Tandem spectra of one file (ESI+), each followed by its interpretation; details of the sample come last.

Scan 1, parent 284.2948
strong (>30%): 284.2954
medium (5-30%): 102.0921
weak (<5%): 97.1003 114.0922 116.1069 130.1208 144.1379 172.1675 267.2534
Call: Ion C18H38NO+, likely [M+H]+ of C18H37NO; structure open. Likely class: Fatty Acyls. Estimated probability 0.93. RT 458 s.
Possible structures for C18H37NO [M+H]+ (probability): N,N-dimethylhexadecanamide, CCCCCCCCCCCCCCCC(=O)N(C)C (0.16) | not listed (0.84)
Annotated peaks: 97.1003: C7H13+ | 102.0921: C5H12NO+ | 116.1069: C6H14NO+ | 144.1379: C8H18NO+ | 284.2954: C18H38NO+ precursor

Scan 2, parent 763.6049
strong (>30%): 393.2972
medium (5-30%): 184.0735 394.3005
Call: Composition C44H84NaO8+; not identified further. Likely class: Fatty Acyls. Estimated probability 0.99. RT 488 s.
Annotated peaks: 184.0735: C9H12O4+• | 393.2972: C22H42NaO4+

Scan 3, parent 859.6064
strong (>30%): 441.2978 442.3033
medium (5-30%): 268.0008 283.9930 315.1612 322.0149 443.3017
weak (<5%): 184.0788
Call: Composition C52H84NaO8+; not identified further. Estimated probability 0.99. RT 506 s.

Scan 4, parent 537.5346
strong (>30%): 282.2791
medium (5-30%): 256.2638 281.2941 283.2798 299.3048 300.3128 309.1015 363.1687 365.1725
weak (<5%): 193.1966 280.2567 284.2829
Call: Ion C34H69N2O2+, likely [M+H]+ of C34H68N2O2; structure open. Likely class: Fatty Acyls. Estimated probability 0.97. RT 546 s.
Possible structures for C34H68N2O2 [M+H]+ (probability): N-[2-(hexadecanoylamino)ethyl]hexadecanamide, CCCCCCCCCCCCCCCC(=O)NCCNC(=O)CCCCCCCCCCCCCCC (0.62) | not listed (0.38)
Annotated peaks: 256.2638: C16H34NO+ | 281.2941: C18H37N2+ | 282.2791: C18H36NO+ | 299.3048: C18H39N2O+

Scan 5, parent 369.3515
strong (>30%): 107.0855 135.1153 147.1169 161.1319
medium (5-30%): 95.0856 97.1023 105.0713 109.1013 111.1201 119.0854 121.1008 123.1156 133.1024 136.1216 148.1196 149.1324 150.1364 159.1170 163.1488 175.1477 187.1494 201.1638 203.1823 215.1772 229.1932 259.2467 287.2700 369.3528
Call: Composition C27H45+; not identified further. Likely class: Steroids and steroid derivatives. Estimated probability 1.00. RT 550 s.
Annotated peaks: 95.0856: C7H11+ | 107.0855: C8H11+ | 109.1013: C8H13+ | 119.0854: C9H11+ | 121.1008: C9H13+ | 147.1169: C11H15+ | 149.1324: C11H17+ | 159.1170: C12H15+ | 161.1319: C12H17+ | 163.1488: C12H19+ | 175.1477: C13H19+ | 201.1638: C15H21+ | 369.3528: C27H45+ precursor

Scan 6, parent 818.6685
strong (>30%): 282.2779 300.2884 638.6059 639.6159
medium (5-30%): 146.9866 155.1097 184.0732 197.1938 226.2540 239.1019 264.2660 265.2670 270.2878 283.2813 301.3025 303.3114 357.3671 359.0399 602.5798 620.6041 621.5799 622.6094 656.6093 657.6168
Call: Ion C46H92NO10+, likely [M+H]+ of C46H91NO10; structure open. Likely class: Sphingolipids. Estimated probability 0.96. RT 568 s.
Annotated peaks: 282.2779: C18H36NO+ | 300.2884: C18H38NO2+ | 621.5799: C40H77O4+ | 638.6059: C40H80NO4+ | 656.6093: C44H80O3+• | 657.6168: C44H81O3+

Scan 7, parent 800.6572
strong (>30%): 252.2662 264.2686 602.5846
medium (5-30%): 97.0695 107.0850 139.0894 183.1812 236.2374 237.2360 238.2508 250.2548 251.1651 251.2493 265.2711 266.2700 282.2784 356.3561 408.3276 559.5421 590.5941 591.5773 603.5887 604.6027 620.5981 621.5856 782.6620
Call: Ion C46H90NO9+, likely [M+H]+ of C46H89NO9; structure open. Estimated probability 0.94. RT 589 s.
Annotated peaks: 107.0850: C8H11+ | 236.2374: C16H30N+ | 264.2686: C18H34N+ | 282.2784: C18H36NO+ | 559.5421: C38H71O2+ | 602.5846: C40H76NO2+ | 604.6027: C40H78NO2+ | 620.5981: C40H78NO3+

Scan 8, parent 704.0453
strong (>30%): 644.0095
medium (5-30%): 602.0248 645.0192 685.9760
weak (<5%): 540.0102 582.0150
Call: Best formula C20H23ClF3N5O15 as [M+K]+; not identified further. RT 795 s.
Annotated peaks: 644.0095: C17H18ClF2KN5O15+ | 645.0192: C19H20ClF3KN3O14+•

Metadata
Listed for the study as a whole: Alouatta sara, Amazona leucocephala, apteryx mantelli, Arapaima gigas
MS platform: maXis
Extract: methanol (100%)
Material: gall bladder
Order: anura
Method: positive ESI, C18, maXis qTOF
Dataset: BileAcid - AnimalExtracts 88 positive
